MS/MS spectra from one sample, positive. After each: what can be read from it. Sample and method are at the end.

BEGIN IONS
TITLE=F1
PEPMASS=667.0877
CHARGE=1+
622.0281 100 C23H16BrF3N7O6+ (loss of C2H7N)
623.0323 16
540.0089 11 C18H13BrF2N7O6+ (loss of C7H10FN)
624.0361 3
END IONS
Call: Ion C25H23BrF3N8O6+; neutral C25H22BrF3N8O6, RDBE 17; structure open. tR 157 s.

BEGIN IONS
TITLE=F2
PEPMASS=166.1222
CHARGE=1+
109.0524 100 C6H7NO+•
166.1231 80 C10H16NO+ (precursor)
84.9608 40
81.0554 12
80.0497 12 C5H6N+ (loss of C5H10O)
80.9442 7
122.0597 6 C7H8NO+ (loss of C3H8)
105.0704 6 C8H9+ (loss of C2H7NO)
102.9699 5
END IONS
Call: The ion is C10H16NO+. tR 207 s.

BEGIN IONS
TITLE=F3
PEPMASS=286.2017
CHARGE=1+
85.0290 100 C4H5O2+
144.1014 19 C7H14NO2+ (loss of C8H14O2)
286.2015 7 C15H28NO4+ (precursor)
72.0836 6
97.0997 6
184.1670 6
91.0548 5 C7H7+ (loss of C8H21NO4)
END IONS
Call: The ion is C15H28NO4+. tR 254 s.

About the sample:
Source: Homo sapiens
Mass spectrometer: maXis
Preparation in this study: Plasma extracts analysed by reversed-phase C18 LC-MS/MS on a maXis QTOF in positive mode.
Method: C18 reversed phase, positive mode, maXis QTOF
Material: blood plasma
Dataset: ONR - Human-Plasma - QTOF
MassIVE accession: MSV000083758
